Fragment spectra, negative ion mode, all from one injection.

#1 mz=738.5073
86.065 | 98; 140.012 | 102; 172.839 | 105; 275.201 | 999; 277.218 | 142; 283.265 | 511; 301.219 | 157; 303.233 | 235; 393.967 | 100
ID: Fragments are those of a phosphatidylethanolamine. Mass fits PE 18:0_18:4, C41H74NO8P, as [M-H]-. Chain lengths come from the fragments; sn-positions and double-bond positions are open. Eluted at 689 s. CE 30.
Peak formulas, by exact mass: 303.233 C20H31O2-; 277.218 C18H29O2-; 275.201 C18H27O2-; 140.012 C2H7NO4P-

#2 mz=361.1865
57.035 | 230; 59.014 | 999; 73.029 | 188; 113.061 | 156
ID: Ion formula C17H29O8-; adduct and structure open. (p = 1.00). Eluted at 690 s. CE 30.
Peak formulas, by exact mass: 113.061 C6H9O2-; 73.029 C3H5O2-; 59.014 C2H3O2-; 57.035 C3H5O-

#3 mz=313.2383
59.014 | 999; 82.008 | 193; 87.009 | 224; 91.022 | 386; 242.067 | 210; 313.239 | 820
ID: Ion formula C18H33O4-; adduct and structure open. (p = 0.95). Eluted at 690 s. CE 30.
Peak formulas, by exact mass: 313.239 precursor; 87.009 C3H3O3-; 59.014 C2H3O2-

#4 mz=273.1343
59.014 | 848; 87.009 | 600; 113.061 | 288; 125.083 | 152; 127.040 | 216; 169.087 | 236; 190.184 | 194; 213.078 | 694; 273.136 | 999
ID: Ion formula C13H21O6-; adduct and structure open. (p = 1.00). Eluted at 690 s. CE 30.
Peak formulas, by exact mass: 273.136 precursor; 213.078 C10H13O5- (C3H8O lost); 169.087 C9H13O3- (C4H8O3 lost); 127.040 C6H7O3- (C7H14O3 lost); 113.061 C6H9O2- (C7H12O4 lost); 87.009 C3H3O3- (C10H18O3 lost); 59.014 C2H3O2-

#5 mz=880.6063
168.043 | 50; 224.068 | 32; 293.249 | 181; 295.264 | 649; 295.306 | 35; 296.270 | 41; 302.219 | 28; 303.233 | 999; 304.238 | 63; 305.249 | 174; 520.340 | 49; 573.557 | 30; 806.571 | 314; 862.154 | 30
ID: phosphatidylcholine; PC 19:1_20:4; C47H84NO8P; [M+CH3COO]-. Eluted at 690 s. CE 30.
Peak formulas, by exact mass: 806.571 C46H81NO8P- (C3H6O2 lost); 520.340 C26H51NO7P-; 305.249 C20H33O2-; 303.233 C20H31O2-; 295.264 C19H35O2-; 293.249 C19H33O2-; 168.043 C4H11NO4P-

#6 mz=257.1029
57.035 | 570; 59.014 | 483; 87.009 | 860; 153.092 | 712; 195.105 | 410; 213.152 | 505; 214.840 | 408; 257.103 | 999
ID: Ion formula C12H17O6-; adduct and structure open. (p = 0.99). Eluted at 691 s. CE 30.
Peak formulas, by exact mass: 257.103 precursor; 153.092 C9H13O2- (C3H4O4 lost); 87.009 C3H3O3- (C9H14O3 lost); 59.014 C2H3O2- (C10H14O4 lost); 57.035 C3H5O-

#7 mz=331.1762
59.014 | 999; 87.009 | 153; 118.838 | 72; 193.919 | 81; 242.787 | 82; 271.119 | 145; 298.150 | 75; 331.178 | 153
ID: Ion formula C16H27O7-; adduct and structure open. (p = 0.98). Eluted at 691 s. CE 30.
Peak formulas, by exact mass: 331.178 precursor; 271.119 C13H19O6- (C3H8O lost); 87.009 C3H3O3-; 59.014 C2H3O2-

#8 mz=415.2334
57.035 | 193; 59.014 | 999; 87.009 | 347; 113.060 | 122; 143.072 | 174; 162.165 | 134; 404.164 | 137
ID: Ion formula C21H35O8-; adduct and structure open. (p = 0.99). Eluted at 691 s. CE 30.
Peak formulas, by exact mass: 143.072 C7H11O3-; 87.009 C3H3O3-; 59.014 C2H3O2-; 57.035 C3H5O-

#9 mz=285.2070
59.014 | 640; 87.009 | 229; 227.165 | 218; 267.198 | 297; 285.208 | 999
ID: Ion formula C16H29O4-; adduct and structure open. (p = 1.00). Eluted at 691 s. CE 30.
Peak formulas, by exact mass: 285.208 precursor; 227.165 C13H23O3- (C3H6O lost); 87.009 C3H3O3- (C13H26O lost); 59.014 C2H3O2-

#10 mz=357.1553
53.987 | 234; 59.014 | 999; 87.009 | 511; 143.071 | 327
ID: Ion formula C17H25O8-; adduct and structure open. (p = 0.96). Eluted at 691 s. CE 30.
Peak formulas, by exact mass: 143.071 C7H11O3-; 87.009 C3H3O3-; 59.014 C2H3O2-

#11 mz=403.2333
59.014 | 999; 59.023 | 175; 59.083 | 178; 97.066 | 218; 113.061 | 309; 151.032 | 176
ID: Ion formula C20H35O8-; adduct and structure open. (p = 0.98). Eluted at 691 s. CE 30.
Peak formulas, by exact mass: 113.061 C6H9O2-; 97.066 C6H9O-; 59.014 C2H3O2-

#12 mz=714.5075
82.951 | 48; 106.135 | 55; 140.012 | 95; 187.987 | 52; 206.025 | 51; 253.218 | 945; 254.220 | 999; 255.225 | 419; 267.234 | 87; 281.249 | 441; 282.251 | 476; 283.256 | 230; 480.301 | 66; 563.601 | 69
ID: Head-group and chain ions give phosphatidylethanolamine: PE 16:1_18:1, C39H74NO8P, [M-H]-. Double-bond positions are not determined. Eluted at 691 s. CE 30.
Peak formulas, by exact mass: 281.249 C18H33O2-; 267.234 C17H31O2-; 253.218 C16H29O2-; 140.012 C2H7NO4P-

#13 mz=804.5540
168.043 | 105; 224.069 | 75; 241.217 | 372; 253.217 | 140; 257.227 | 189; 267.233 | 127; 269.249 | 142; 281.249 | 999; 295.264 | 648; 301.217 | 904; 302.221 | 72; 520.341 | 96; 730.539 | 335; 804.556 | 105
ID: C46H79NO8P-; most likely C46H80NO8P as [M-H]-. No structure assigned. Likely class: Glycerophospholipids. (p = 0.96). Eluted at 692 s. CE 30.
Peak formulas, by exact mass: 804.556 precursor; 520.341 C26H51NO7P-; 301.217 C20H29O2-; 295.264 C19H35O2-; 281.249 C18H33O2-; 269.249 C17H33O2-; 267.233 C17H31O2-; 257.227 C19H29-; 253.217 C16H29O2-; 241.217 C15H29O2-; 224.069 C7H15NO5P-; 168.043 C4H11NO4P-

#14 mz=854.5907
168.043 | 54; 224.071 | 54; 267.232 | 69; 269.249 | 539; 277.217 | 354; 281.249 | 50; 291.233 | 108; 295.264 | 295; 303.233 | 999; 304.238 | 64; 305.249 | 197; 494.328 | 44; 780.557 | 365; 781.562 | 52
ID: [M+CH3COO]- of PC 37:4, C45H82NO8P (rule-based lipid annotation). Eluted at 692 s. CE 30.
Peak formulas, by exact mass: 780.557 C44H79NO8P- (C3H6O2 lost); 305.249 C20H33O2-; 303.233 C20H31O2-; 295.264 C19H35O2-; 291.233 C19H31O2-; 281.249 C18H33O2-; 277.217 C18H29O2-; 269.249 C17H33O2-; 168.043 C4H11NO4P-

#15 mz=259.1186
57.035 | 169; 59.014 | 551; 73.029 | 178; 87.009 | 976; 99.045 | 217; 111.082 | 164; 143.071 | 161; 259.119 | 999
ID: Ion formula C12H19O6-; adduct and structure open. (p = 1.00). Eluted at 692 s. CE 30.
Peak formulas, by exact mass: 259.119 precursor; 143.071 C7H11O3- (C5H8O3 lost); 111.082 C7H11O- (C5H8O5 lost); 99.045 C5H7O2- (C7H12O4 lost); 87.009 C3H3O3- (C9H16O3 lost); 73.029 C3H5O2- (C9H14O4 lost); 59.014 C2H3O2-; 57.035 C3H5O-

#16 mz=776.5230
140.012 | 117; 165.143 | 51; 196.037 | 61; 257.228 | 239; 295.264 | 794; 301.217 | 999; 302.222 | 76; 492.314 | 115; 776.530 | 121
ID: phosphatidylethanolamine; PE 19:1_20:5; C44H76NO8P; [M-H]-. Chain lengths come from the fragments; sn-positions and double-bond positions are open. Eluted at 692 s. CE 30.
Peak formulas, by exact mass: 776.530 precursor; 301.217 C20H29O2-; 295.264 C19H35O2-; 257.228 C19H29-; 140.012 C2H7NO4P-

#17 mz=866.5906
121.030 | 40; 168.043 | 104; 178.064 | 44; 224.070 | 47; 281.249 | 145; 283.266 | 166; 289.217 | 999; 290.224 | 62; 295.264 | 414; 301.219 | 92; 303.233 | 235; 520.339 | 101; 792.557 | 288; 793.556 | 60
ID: Level 3: PC 38:5 | C46H82NO8P | [M+CH3COO]-. Eluted at 692 s. CE 30.
Peak formulas, by exact mass: 792.557 C45H79NO8P- (C3H6O2 lost); 303.233 C20H31O2-; 295.264 C19H35O2-; 289.217 C19H29O2-; 281.249 C18H33O2-; 224.070 C7H15NO5P-; 178.064 C6H13NO3P-; 168.043 C4H11NO4P-; 121.030 C7H5O2-

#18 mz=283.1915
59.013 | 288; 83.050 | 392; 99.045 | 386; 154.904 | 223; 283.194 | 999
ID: Ion formula C16H27O4-; adduct and structure open. (p = 0.91). Eluted at 693 s. CE 30.
Peak formulas, by exact mass: 283.194 precursor; 99.045 C5H7O2- (C11H20O2 lost); 83.050 C5H7O-; 59.013 C2H3O2-

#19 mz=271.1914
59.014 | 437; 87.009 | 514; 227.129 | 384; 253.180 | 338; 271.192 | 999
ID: Ion formula C15H27O4-; adduct and structure open. (p = 0.98). Eluted at 693 s. CE 30.
Peak formulas, by exact mass: 271.192 precursor; 227.129 C12H19O4- (C3H8 lost); 87.009 C3H3O3- (C12H24O lost); 59.014 C2H3O2-

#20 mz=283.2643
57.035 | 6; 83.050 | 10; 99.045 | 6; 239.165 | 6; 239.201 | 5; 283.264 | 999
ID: Ion formula C18H35O2-; adduct and structure open. Possibly formed in the source. (p = 1.00). Eluted at 693 s. CE 30.
Peak formulas, by exact mass: 283.264 precursor; 239.201 C15H27O2- (C3H8 lost); 99.045 C5H7O2- (C13H28 lost); 83.050 C5H7O-; 57.035 C3H5O-

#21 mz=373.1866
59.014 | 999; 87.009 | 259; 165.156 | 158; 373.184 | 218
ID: Ion formula C18H29O8-; adduct and structure open. (p = 0.91). Eluted at 694 s. CE 30.
Peak formulas, by exact mass: 373.184 precursor; 87.009 C3H3O3-; 59.014 C2H3O2-

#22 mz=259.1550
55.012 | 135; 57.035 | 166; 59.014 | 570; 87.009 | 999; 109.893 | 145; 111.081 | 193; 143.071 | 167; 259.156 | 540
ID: Ion formula C13H23O5-; adduct and structure open. (p = 1.00). Eluted at 694 s. CE 30.
Peak formulas, by exact mass: 259.156 precursor; 143.071 C7H11O3- (C6H12O2 lost); 111.081 C7H11O- (C6H12O4 lost); 87.009 C3H3O3- (C10H20O2 lost); 59.014 C2H3O2-; 57.035 C3H5O-

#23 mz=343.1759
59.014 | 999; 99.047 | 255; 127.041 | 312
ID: Ion formula C17H27O7-; adduct and structure open. (p = 0.94). Eluted at 694 s. CE 30.
Peak formulas, by exact mass: 59.014 C2H3O2-

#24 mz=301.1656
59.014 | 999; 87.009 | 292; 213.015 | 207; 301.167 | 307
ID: Ion formula C15H25O6-; adduct and structure open. (p = 0.95). Eluted at 694 s. CE 30.
Peak formulas, by exact mass: 301.167 precursor; 87.009 C3H3O3-; 59.014 C2H3O2-

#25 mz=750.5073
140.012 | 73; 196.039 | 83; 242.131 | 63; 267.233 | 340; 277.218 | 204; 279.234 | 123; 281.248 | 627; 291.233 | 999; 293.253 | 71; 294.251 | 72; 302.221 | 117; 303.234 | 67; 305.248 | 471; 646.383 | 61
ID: phosphatidylethanolamine; PE 37:5; C42H74NO8P; [M-H]-. Eluted at 694 s. CE 30.
Peak formulas, by exact mass: 305.248 C20H33O2-; 303.234 C20H31O2-; 291.233 C19H31O2-; 281.248 C18H33O2-; 279.234 C18H31O2-; 277.218 C18H29O2-; 267.233 C17H31O2-; 196.039 C5H11NO5P-; 140.012 C2H7NO4P-

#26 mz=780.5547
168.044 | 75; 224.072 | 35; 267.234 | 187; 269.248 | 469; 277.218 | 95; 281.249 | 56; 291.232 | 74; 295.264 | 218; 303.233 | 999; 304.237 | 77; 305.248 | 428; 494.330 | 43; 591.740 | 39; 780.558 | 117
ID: C44H79NO8P-; most likely C44H80NO8P as [M-H]-. No structure assigned. (p = 0.95). Eluted at 694 s. CE 30.
Peak formulas, by exact mass: 780.558 precursor; 305.248 C20H33O2-; 303.233 C20H31O2-; 295.264 C19H35O2-; 291.232 C19H31O2-; 281.249 C18H33O2-; 277.218 C18H29O2-; 269.248 C17H33O2-; 267.234 C17H31O2-; 168.044 C4H11NO4P-

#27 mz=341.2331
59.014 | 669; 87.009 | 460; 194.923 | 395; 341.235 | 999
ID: Ion formula C19H33O5-; adduct and structure open. (p = 0.98). Eluted at 694 s. CE 30.
Peak formulas, by exact mass: 341.235 precursor; 87.009 C3H3O3-; 59.014 C2H3O2-

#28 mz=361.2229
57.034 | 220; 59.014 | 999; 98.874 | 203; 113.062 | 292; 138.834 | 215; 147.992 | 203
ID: Ion formula C18H33O7-; adduct and structure open. (p = 0.99). Eluted at 694 s. CE 30.
Peak formulas, by exact mass: 113.062 C6H9O2-; 59.014 C2H3O2-; 57.034 C3H5O-

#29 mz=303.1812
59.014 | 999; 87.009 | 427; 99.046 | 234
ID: Ion formula C15H27O6-; adduct and structure open. (p = 0.98). Eluted at 695 s. CE 30.
Peak formulas, by exact mass: 99.046 C5H7O2-; 87.009 C3H3O3-; 59.014 C2H3O2-

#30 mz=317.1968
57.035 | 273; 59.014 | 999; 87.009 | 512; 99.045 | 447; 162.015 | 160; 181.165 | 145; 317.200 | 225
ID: Ion formula C16H29O6-; adduct and structure open. (p = 0.98). Eluted at 695 s. CE 30.
Peak formulas, by exact mass: 317.200 precursor; 99.045 C5H7O2-; 87.009 C3H3O3-; 59.014 C2H3O2-; 57.035 C3H5O-

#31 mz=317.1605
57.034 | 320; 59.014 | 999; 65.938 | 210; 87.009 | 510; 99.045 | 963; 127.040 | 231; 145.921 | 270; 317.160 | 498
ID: Ion formula C15H25O7-; adduct and structure open. (p = 0.92). Eluted at 695 s. CE 30.
Peak formulas, by exact mass: 317.160 precursor; 127.040 C6H7O3- (C9H18O4 lost); 99.045 C5H7O2-; 87.009 C3H3O3-; 59.014 C2H3O2-; 57.034 C3H5O-

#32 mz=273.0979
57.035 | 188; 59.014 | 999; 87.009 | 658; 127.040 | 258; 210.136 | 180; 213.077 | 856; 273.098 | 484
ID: Ion formula C12H17O7-; adduct and structure open. (p = 0.99). Eluted at 695 s. CE 30.
Peak formulas, by exact mass: 273.098 precursor; 213.077 C10H13O5- (C2H4O2 lost); 127.040 C6H7O3- (C6H10O4 lost); 87.009 C3H3O3- (C9H14O4 lost); 59.014 C2H3O2-; 57.035 C3H5O-

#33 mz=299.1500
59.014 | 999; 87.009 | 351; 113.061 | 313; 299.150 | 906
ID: Ion formula C15H23O6-; adduct and structure open. (p = 0.96). Eluted at 695 s. CE 30.
Peak formulas, by exact mass: 299.150 precursor; 113.061 C6H9O2- (C9H14O4 lost); 87.009 C3H3O3-; 59.014 C2H3O2-

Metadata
Organism: Caenorhabditis elegans
Instrument: Thermo Orbitrap ID-X Tribrid
Preparation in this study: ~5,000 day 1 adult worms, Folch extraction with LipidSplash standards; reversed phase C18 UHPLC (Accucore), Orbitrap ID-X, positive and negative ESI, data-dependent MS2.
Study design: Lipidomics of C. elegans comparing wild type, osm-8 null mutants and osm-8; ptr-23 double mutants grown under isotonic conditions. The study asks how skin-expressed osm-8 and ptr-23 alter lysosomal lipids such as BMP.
Time: day 1 adult
Material: whole worms (day 1 adults)
Method: negative mode lipidomics, C18
Genotype: wild type
Medium: NGM plates with OP50, 51 mM NaCl
Data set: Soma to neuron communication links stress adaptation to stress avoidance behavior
